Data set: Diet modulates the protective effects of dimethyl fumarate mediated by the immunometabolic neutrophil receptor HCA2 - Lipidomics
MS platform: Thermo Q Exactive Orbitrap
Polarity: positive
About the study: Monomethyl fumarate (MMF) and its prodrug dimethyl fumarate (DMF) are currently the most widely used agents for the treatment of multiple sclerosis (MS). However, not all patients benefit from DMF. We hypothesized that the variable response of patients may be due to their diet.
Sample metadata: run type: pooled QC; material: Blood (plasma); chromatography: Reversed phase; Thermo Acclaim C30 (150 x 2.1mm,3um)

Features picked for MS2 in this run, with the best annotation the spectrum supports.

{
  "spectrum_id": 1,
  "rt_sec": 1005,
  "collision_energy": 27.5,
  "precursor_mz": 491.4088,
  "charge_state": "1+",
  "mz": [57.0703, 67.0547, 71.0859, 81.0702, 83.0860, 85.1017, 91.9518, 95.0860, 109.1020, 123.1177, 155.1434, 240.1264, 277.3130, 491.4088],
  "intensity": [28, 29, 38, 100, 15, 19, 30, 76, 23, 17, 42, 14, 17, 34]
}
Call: Ion formula C31H55O4+; adduct and structure open. (p = 0.91).
Peaks:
- 57.0703 = C4H9+
- 67.0547 = C5H7+
- 71.0859 = C5H11+
- 81.0702 = C6H9+
- 83.0860 = C6H11+
- 85.1017 = C6H13+
- 95.0860 = C7H11+
- 109.1020 = C8H13+
- 123.1177 = C9H15+
- 155.1434 = C10H19O+
- 491.4088 = C31H55O4+ (precursor)

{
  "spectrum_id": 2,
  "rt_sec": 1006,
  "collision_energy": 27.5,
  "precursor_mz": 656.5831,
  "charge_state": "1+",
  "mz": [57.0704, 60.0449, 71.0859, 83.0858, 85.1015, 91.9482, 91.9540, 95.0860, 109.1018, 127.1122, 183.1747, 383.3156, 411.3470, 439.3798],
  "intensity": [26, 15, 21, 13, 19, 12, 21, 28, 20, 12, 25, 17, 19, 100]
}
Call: Ion formula C39H78NO6+; adduct and structure open. Likely class: Glycerolipids. (p = 1.00).
Peaks:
- 57.0704 = C4H9+
- 71.0859 = C5H11+
- 83.0858 = C6H11+
- 85.1015 = C6H13+
- 95.0860 = C7H11+
- 109.1018 = C8H13+
- 127.1122 = C8H15O+
- 183.1747 = C12H23O+
- 383.3156 = C23H43O4+
- 411.3470 = C25H47O4+
- 439.3798 = C27H51O4+

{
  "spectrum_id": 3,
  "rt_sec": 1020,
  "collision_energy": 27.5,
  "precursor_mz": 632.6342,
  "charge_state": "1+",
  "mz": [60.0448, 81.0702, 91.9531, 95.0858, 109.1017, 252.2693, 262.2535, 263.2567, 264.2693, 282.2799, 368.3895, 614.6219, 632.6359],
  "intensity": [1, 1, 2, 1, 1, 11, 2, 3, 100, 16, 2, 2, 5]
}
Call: Ion formula C42H82NO2+; adduct and structure open. (p = 1.00).
Peaks:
- 252.2693 = C17H34N+
- 264.2693 = C18H34N+
- 282.2799 = C18H36NO+
- 632.6359 = C42H82NO2+ (precursor)

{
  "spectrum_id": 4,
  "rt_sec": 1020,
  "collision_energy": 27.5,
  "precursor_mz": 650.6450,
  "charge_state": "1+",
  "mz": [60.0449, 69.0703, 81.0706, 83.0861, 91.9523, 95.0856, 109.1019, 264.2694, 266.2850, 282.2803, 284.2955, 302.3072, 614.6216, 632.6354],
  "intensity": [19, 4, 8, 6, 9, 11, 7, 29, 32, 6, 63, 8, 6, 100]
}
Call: Ion C42H84NO3+, likely [M+H]+ of C42H83NO3; structure open. Likely class: Sphingolipids. (p = 0.94).
Peaks:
- 60.0449 = C2H6NO+
- 69.0703 = C5H9+
- 81.0706 = C6H9+
- 83.0861 = C6H11+
- 95.0856 = C7H11+
- 109.1019 = C8H13+
- 264.2694 = C18H34N+
- 266.2850 = C18H36N+
- 282.2803 = C18H36NO+
- 284.2955 = C18H38NO+
- 302.3072 = C18H40NO2+
- 614.6216 = C42H80NO+ (loss of 2 H2O)
- 632.6354 = C42H82NO2+ (loss of H2O)

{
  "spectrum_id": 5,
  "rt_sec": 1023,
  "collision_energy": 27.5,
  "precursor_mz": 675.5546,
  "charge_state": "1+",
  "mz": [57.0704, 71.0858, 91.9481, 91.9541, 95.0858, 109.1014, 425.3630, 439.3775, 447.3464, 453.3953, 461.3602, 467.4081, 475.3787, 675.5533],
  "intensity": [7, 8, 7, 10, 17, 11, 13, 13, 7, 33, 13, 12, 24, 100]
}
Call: Tentative composition C40H76NaO6+.
Peaks:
- 57.0704 = C4H9+
- 71.0858 = C5H11+
- 95.0858 = C7H11+
- 109.1014 = C8H13+
- 447.3464 = C26H48NaO4+
- 461.3602 = C27H50NaO4+
- 475.3787 = C28H52NaO4+
- 675.5533 = C40H76NaO6+ (precursor)

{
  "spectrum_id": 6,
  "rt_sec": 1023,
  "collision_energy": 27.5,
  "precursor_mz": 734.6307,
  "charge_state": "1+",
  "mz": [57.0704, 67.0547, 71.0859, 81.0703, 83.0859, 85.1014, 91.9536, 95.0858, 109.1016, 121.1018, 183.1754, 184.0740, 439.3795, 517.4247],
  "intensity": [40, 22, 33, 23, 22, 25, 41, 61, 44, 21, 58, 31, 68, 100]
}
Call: Lipid: TG 42:3 (C45H80O6, [M+NH4]+).
Peaks:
- 57.0704 = C4H9+
- 67.0547 = C5H7+
- 71.0859 = C5H11+
- 81.0703 = C6H9+
- 83.0859 = C6H11+
- 85.1014 = C6H13+
- 95.0858 = C7H11+
- 109.1016 = C8H13+
- 121.1018 = C9H13+
- 183.1754 = C12H23O+
- 439.3795 = C27H51O4+
- 517.4247 = C33H57O4+

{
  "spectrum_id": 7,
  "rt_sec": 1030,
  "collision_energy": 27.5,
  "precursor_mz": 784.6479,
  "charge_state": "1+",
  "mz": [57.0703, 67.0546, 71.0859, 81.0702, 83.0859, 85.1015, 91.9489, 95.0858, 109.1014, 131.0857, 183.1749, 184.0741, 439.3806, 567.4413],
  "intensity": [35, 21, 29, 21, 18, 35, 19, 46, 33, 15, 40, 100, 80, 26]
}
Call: Lipid: TG 46:6 (C49H82O6, [M+NH4]+).
Peaks:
- 57.0703 = C4H9+
- 67.0546 = C5H7+
- 71.0859 = C5H11+
- 81.0702 = C6H9+
- 83.0859 = C6H11+
- 85.1015 = C6H13+
- 95.0858 = C7H11+
- 109.1014 = C8H13+
- 131.0857 = C10H11+
- 183.1749 = C12H23O+
- 439.3806 = C27H51O4+
- 567.4413 = C37H59O4+

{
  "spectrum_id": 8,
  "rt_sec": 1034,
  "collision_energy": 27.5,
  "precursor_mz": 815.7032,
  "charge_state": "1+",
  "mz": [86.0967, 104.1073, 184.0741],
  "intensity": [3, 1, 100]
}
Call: Ion formula C47H96N2O6P+; adduct and structure open. Likely class: Sphingolipids. (p = 1.00).
Peaks:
- 184.0741 = C5H15NO4P+

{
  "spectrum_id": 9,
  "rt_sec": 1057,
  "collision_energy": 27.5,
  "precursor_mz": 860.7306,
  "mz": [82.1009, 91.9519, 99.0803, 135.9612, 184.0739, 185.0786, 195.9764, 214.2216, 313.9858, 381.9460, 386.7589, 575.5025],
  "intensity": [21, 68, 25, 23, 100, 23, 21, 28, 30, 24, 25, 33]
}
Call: Unknown.

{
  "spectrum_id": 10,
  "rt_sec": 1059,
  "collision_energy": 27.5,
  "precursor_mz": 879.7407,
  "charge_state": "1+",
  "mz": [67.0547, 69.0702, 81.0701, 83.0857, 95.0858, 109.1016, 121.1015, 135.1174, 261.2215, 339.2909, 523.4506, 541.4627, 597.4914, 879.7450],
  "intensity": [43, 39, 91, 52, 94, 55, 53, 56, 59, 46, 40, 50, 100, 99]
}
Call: Ion C57H99O6+, likely [M+H]+ of C57H98O6; structure open. Likely class: Glycerolipids. (p = 1.00).
Peaks:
- 67.0547 = C5H7+
- 69.0702 = C5H9+
- 81.0701 = C6H9+
- 83.0857 = C6H11+
- 95.0858 = C7H11+
- 109.1016 = C8H13+
- 121.1015 = C9H13+
- 135.1174 = C10H15+
- 261.2215 = C18H29O+
- 339.2909 = C21H39O3+
- 523.4506 = C36H59O2+
- 541.4627 = C36H61O3+
- 597.4914 = C39H65O4+
- 879.7450 = C57H99O6+ (precursor)

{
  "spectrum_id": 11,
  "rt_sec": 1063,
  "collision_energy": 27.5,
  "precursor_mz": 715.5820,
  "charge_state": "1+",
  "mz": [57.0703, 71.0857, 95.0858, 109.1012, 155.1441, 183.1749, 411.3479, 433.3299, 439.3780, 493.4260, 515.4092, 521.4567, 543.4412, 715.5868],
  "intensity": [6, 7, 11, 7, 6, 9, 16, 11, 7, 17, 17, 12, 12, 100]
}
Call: Ion C43H80NaO6+, likely [M+Na]+ of C43H80O6; structure open. Likely class: Glycerolipids. (p = 0.97).
Peaks:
- 57.0703 = C4H9+
- 71.0857 = C5H11+
- 95.0858 = C7H11+
- 109.1012 = C8H13+
- 155.1441 = C10H19O+
- 183.1749 = C12H23O+
- 515.4092 = C31H56NaO4+
- 543.4412 = C33H60NaO4+ (loss of C10H20O2)
- 715.5868 = C43H80NaO6+ (precursor)

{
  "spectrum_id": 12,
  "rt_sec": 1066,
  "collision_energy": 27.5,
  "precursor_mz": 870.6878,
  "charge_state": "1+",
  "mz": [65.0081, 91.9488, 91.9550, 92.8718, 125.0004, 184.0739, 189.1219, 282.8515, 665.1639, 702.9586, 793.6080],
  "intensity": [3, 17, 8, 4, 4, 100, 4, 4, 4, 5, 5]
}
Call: Ion C50H97NO8P+, likely [M+H]+ of C50H96NO8P; structure open. Likely class: Glycerophospholipids. (p = 0.92).
Peaks:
- 184.0739 = C5H15NO4P+
- 793.6080 = C47H86O7P+ (loss of C3H11NO)

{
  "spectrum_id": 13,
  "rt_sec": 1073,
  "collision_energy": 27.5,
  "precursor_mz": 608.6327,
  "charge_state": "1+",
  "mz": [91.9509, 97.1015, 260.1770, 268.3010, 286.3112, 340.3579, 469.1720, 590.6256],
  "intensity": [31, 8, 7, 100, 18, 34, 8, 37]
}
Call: Ion C40H82NO2+, likely [M+H]+ of C40H81NO2; structure open. Likely class: Fatty Acyls. (p = 0.97).
Peaks:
- 97.1015 = C7H13+
- 268.3010 = C18H38N+
- 286.3112 = C18H40NO+
- 340.3579 = C22H46NO+
- 590.6256 = C40H80NO+ (loss of H2O)
Possible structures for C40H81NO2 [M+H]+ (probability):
- N-[(2S,3R)-3-hydroxyoctadecan-2-yl]docosanamide, CCCCCCCCCCCCCCCCCCCCCC(=O)NC(C)C(O)CCCCCCCCCCCCCCC 0.30
- CCCCCCCCCCCCCCCCCCCCCC(=O)NC(CO)CCCCCCCCCCCCCCCC (in silico) 0.05
- something else 0.65

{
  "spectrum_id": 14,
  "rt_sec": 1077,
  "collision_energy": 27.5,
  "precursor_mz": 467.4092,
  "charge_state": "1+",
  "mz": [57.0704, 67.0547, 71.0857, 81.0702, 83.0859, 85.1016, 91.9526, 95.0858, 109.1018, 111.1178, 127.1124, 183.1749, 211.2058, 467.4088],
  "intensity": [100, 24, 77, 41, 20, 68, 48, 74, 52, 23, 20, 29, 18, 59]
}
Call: Ion formula C29H55O4+; adduct and structure open. Likely class: Glycerolipids. Possibly formed in the source. (p = 1.00).
Peaks:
- 57.0704 = C4H9+
- 67.0547 = C5H7+
- 71.0857 = C5H11+
- 81.0702 = C6H9+
- 83.0859 = C6H11+
- 85.1016 = C6H13+
- 95.0858 = C7H11+
- 109.1018 = C8H13+
- 111.1178 = C8H15+
- 127.1124 = C8H15O+
- 183.1749 = C12H23O+
- 211.2058 = C14H27O+
- 467.4088 = C29H55O4+ (precursor)

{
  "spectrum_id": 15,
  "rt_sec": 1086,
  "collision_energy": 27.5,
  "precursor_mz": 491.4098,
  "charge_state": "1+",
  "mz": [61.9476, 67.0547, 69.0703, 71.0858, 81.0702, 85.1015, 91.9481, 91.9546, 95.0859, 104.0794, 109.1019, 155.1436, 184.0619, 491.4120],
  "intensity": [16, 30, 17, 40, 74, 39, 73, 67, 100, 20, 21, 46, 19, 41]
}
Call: Ion formula C31H55O4+; adduct and structure open. (p = 0.91).
Peaks:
- 67.0547 = C5H7+
- 69.0703 = C5H9+
- 71.0858 = C5H11+
- 81.0702 = C6H9+
- 85.1015 = C6H13+
- 95.0859 = C7H11+
- 109.1019 = C8H13+
- 155.1436 = C10H19O+
- 491.4120 = C31H55O4+ (precursor)

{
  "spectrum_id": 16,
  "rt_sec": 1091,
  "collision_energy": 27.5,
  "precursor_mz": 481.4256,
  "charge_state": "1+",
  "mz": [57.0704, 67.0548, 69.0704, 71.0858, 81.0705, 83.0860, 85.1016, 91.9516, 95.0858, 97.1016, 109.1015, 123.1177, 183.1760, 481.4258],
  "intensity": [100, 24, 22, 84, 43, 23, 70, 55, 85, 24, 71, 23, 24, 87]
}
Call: Tentative composition C30H57O4+.
Peaks:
- 57.0704 = C4H9+
- 67.0548 = C5H7+
- 69.0704 = C5H9+
- 71.0858 = C5H11+
- 81.0705 = C6H9+
- 83.0860 = C6H11+
- 85.1016 = C6H13+
- 95.0858 = C7H11+
- 97.1016 = C7H13+
- 109.1015 = C8H13+
- 123.1177 = C9H15+
- 183.1760 = C12H23O+
- 481.4258 = C30H57O4+ (precursor)

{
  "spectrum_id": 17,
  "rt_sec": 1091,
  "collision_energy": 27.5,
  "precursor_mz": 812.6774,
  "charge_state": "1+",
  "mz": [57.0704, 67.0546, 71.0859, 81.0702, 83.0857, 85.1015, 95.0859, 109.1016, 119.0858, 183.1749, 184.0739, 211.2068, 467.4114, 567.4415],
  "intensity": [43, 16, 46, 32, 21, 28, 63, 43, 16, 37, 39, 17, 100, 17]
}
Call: [M+NH4]+ of TG 48:6, C51H86O6 (rule-based lipid annotation).
Peaks:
- 57.0704 = C4H9+
- 67.0546 = C5H7+
- 71.0859 = C5H11+
- 81.0702 = C6H9+
- 83.0857 = C6H11+
- 85.1015 = C6H13+
- 95.0859 = C7H11+
- 109.1016 = C8H13+
- 119.0858 = C9H11+
- 183.1749 = C12H23O+
- 211.2068 = C14H27O+
- 467.4114 = C29H55O4+
- 567.4415 = C37H59O4+

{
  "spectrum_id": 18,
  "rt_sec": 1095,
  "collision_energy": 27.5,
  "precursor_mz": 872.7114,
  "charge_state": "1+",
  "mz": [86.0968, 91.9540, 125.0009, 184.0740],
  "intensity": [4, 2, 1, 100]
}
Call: Ion C50H99NO8P+, likely [M+H]+ of C50H98NO8P; structure open. Likely class: Glycerophospholipids. (p = 1.00).
Peaks:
- 86.0968 = C5H12N+
- 184.0740 = C5H15NO4P+

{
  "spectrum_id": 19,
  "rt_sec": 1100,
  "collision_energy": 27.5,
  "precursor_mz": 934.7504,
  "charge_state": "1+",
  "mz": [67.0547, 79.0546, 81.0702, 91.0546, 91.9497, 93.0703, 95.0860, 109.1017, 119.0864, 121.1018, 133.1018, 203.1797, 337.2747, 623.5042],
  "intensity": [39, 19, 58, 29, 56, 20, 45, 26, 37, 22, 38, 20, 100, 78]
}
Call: Ion formula C57H101NNaO7+; adduct and structure open. Another ion of the same compound would help confirm this. (p = 0.92).
Peaks:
- 67.0547 = C5H7+
- 79.0546 = C6H7+
- 81.0702 = C6H9+
- 91.0546 = C7H7+
- 93.0703 = C7H9+
- 95.0860 = C7H11+
- 109.1017 = C8H13+
- 119.0864 = C9H11+
- 121.1018 = C9H13+
- 133.1018 = C10H13+
- 203.1797 = C15H23+

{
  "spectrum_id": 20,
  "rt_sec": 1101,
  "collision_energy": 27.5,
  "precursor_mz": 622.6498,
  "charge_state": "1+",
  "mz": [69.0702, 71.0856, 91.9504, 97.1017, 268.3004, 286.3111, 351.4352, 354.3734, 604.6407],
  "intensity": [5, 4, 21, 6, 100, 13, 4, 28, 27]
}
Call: Ion C41H84NO2+, likely [M+H]+ of C41H83NO2; structure open. Likely class: Fatty Acyls. (p = 0.97).
Peaks:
- 69.0702 = C5H9+
- 97.1017 = C7H13+
- 268.3004 = C18H38N+
- 286.3111 = C18H40NO+
- 354.3734 = C23H48NO+
- 604.6407 = C41H82NO+ (loss of H2O)
Possible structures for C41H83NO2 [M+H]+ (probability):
- CCCCCCCCCCCCCCCCCCCCCCC(=O)NC(C)C(O)CCCCCCCCCCCCCCC (in silico) 0.19
- something else 0.81

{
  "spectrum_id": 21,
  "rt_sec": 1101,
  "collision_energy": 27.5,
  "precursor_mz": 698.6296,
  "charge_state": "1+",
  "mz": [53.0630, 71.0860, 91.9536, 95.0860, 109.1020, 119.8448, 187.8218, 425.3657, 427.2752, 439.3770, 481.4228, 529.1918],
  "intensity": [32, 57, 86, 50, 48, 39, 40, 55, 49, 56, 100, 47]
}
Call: Tentative composition C42H84NO6+.
Peaks:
- 71.0860 = C5H11+
- 95.0860 = C7H11+
- 109.1020 = C8H13+
- 425.3657 = C26H49O4+
- 439.3770 = C27H51O4+
- 481.4228 = C30H57O4+

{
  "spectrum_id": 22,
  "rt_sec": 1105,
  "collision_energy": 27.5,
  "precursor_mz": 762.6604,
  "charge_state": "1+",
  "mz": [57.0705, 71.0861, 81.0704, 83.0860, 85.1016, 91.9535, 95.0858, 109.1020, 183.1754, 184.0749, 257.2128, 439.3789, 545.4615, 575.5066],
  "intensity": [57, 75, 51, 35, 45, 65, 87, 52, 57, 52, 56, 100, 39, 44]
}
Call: Formula only (level 4): ion C47H88NO6+; adduct uncertain.
Peaks:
- 57.0705 = C4H9+
- 71.0861 = C5H11+
- 81.0704 = C6H9+
- 83.0860 = C6H11+
- 85.1016 = C6H13+
- 95.0858 = C7H11+
- 109.1020 = C8H13+
- 183.1754 = C12H23O+
- 184.0749 = C12H10NO+
- 257.2128 = C15H29O3+
- 439.3789 = C27H51O4+
- 545.4615 = C35H61O4+
- 575.5066 = C37H67O4+ (loss of C10H21NO2)

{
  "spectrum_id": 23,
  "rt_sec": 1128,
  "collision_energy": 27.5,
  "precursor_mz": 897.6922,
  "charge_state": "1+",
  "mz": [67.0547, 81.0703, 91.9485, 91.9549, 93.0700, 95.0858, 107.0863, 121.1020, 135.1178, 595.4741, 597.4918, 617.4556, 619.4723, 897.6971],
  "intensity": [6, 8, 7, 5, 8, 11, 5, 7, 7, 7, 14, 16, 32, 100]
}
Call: Ion C57H94NaO6+, likely [M+Na]+ of C57H94O6; structure open. Likely class: Glycerolipids. (p = 0.92).
Peaks:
- 67.0547 = C5H7+
- 81.0703 = C6H9+
- 93.0700 = C7H9+
- 95.0858 = C7H11+
- 107.0863 = C8H11+
- 121.1020 = C9H13+
- 135.1178 = C10H15+
- 897.6971 = C57H94NaO6+ (precursor)

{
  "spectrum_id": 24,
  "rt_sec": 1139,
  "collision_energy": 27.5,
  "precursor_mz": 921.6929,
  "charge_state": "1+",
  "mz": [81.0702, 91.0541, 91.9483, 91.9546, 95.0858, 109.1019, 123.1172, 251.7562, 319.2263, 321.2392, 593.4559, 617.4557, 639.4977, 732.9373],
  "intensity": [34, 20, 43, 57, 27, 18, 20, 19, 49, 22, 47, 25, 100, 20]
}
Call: Tentative composition C59H94NaO6+.
Peaks:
- 81.0702 = C6H9+
- 91.0541 = C7H7+
- 95.0858 = C7H11+
- 109.1019 = C8H13+
- 123.1172 = C9H15+
- 321.2392 = C18H34NaO3+

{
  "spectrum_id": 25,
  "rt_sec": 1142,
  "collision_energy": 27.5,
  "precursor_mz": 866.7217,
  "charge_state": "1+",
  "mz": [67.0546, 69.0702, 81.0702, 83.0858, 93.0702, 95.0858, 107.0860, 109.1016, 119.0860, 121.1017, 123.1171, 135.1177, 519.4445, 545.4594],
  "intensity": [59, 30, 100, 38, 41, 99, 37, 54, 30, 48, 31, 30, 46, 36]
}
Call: Tentative composition C55H96NO6+.
Peaks:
- 67.0546 = C5H7+
- 69.0702 = C5H9+
- 81.0702 = C6H9+
- 83.0858 = C6H11+
- 93.0702 = C7H9+
- 95.0858 = C7H11+
- 107.0860 = C8H11+
- 109.1016 = C8H13+
- 119.0860 = C9H11+
- 121.1017 = C9H13+
- 123.1171 = C9H15+
- 135.1177 = C10H15+
- 519.4445 = C33H59O4+
- 545.4594 = C35H61O4+

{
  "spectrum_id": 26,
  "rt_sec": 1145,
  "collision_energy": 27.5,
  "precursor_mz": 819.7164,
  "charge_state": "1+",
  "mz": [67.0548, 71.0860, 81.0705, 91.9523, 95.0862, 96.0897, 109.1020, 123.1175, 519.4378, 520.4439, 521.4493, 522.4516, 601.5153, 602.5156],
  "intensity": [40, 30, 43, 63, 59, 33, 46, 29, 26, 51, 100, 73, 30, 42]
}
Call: Ion formula C50H95N2O6+; adduct and structure open. Another ion of the same compound would help confirm this. (p = 0.95).
Peaks:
- 67.0548 = C5H7+
- 71.0860 = C5H11+
- 81.0705 = C6H9+
- 95.0862 = C7H11+
- 109.1020 = C8H13+
- 123.1175 = C9H15+
- 519.4378 = C28H59N2O6+
- 522.4516 = C32H60NO4+
- 601.5153 = C34H69N2O6+
- 602.5156 = C38H68NO4+

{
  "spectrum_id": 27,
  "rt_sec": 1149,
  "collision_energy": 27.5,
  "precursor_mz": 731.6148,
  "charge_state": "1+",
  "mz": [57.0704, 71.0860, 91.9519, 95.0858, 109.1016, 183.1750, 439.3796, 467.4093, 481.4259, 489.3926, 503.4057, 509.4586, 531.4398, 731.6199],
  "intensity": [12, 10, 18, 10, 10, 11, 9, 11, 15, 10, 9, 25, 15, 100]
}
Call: Tentative composition C44H84NaO6+.
Peaks:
- 57.0704 = C4H9+
- 71.0860 = C5H11+
- 95.0858 = C7H11+
- 109.1016 = C8H13+
- 183.1750 = C12H23O+
- 489.3926 = C29H54NaO4+
- 503.4057 = C30H56NaO4+
- 531.4398 = C32H60NaO4+
- 731.6199 = C44H84NaO6+ (precursor)

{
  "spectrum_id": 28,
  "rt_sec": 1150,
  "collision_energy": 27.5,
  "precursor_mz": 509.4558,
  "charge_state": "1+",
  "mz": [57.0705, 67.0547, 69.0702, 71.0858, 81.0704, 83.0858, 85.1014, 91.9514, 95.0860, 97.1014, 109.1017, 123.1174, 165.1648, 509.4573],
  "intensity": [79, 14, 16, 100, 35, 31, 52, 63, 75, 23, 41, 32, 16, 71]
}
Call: Ion formula C32H61O4+; adduct and structure open. Likely class: Glycerolipids. Possibly formed in the source. (p = 0.92).
Peaks:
- 57.0705 = C4H9+
- 67.0547 = C5H7+
- 69.0702 = C5H9+
- 71.0858 = C5H11+
- 81.0704 = C6H9+
- 83.0858 = C6H11+
- 85.1014 = C6H13+
- 95.0860 = C7H11+
- 97.1014 = C7H13+
- 109.1017 = C8H13+
- 123.1174 = C9H15+
- 165.1648 = C12H21+
- 509.4573 = C32H61O4+ (precursor)

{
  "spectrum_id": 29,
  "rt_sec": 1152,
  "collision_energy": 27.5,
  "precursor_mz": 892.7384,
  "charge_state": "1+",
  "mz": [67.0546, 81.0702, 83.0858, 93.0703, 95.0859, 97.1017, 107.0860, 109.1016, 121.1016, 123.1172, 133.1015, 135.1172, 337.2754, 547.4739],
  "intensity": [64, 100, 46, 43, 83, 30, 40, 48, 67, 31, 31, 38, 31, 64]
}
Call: Ion formula C57H98NO6+; adduct and structure open. Likely class: Glycerolipids. (p = 1.00).
Peaks:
- 67.0546 = C5H7+
- 81.0702 = C6H9+
- 83.0858 = C6H11+
- 93.0703 = C7H9+
- 95.0859 = C7H11+
- 97.1017 = C7H13+
- 107.0860 = C8H11+
- 109.1016 = C8H13+
- 121.1016 = C9H13+
- 123.1172 = C9H15+
- 133.1015 = C10H13+
- 135.1172 = C10H15+
- 337.2754 = C21H37O3+
- 547.4739 = C35H63O4+

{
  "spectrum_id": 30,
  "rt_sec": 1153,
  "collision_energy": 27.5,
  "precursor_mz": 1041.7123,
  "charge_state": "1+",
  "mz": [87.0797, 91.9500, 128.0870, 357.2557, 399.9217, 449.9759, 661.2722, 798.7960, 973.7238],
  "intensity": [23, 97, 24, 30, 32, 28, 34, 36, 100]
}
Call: No annotation.

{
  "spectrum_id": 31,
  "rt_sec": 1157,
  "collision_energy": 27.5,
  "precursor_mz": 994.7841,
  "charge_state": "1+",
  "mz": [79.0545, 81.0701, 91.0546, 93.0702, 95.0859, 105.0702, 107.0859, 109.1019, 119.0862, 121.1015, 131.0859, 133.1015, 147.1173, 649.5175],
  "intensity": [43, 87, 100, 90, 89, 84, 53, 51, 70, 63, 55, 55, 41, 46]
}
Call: Ion formula C65H104NO6+; adduct and structure open. (p = 0.97).
Peaks:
- 79.0545 = C6H7+
- 81.0701 = C6H9+
- 91.0546 = C7H7+
- 93.0702 = C7H9+
- 95.0859 = C7H11+
- 105.0702 = C8H9+
- 107.0859 = C8H11+
- 109.1019 = C8H13+
- 119.0862 = C9H11+
- 121.1015 = C9H13+
- 131.0859 = C10H11+
- 133.1015 = C10H13+
- 147.1173 = C11H15+
- 649.5175 = C43H69O4+

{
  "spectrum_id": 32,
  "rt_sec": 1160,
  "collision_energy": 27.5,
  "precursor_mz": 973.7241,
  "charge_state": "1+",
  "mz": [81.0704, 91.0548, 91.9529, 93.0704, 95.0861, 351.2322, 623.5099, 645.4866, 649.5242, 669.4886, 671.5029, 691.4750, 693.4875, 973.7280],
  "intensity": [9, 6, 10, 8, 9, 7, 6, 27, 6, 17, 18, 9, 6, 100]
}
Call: Ion C63H98NaO6+, likely [M+Na]+ of C63H98O6; structure open. Likely class: Glycerolipids. (p = 0.93).
Peaks:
- 81.0704 = C6H9+
- 91.0548 = C7H7+
- 93.0704 = C7H9+
- 95.0861 = C7H11+
- 623.5099 = C41H67O4+
- 973.7280 = C63H98NaO6+ (precursor)

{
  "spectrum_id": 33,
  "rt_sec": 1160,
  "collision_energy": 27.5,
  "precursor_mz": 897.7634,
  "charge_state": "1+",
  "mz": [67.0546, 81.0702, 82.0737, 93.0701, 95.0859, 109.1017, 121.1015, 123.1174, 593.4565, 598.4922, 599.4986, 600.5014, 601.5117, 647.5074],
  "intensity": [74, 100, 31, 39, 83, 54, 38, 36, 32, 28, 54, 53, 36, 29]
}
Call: Ion formula C56H101N2O6+; adduct and structure open. Another ion of the same compound would help confirm this. (p = 0.93).
Peaks:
- 67.0546 = C5H7+
- 81.0702 = C6H9+
- 93.0701 = C7H9+
- 95.0859 = C7H11+
- 109.1017 = C8H13+
- 121.1015 = C9H13+
- 123.1174 = C9H15+
- 593.4565 = C34H61N2O6+
- 599.4986 = C34H67N2O6+
- 600.5014 = C38H66NO4+
- 601.5117 = C34H69N2O6+
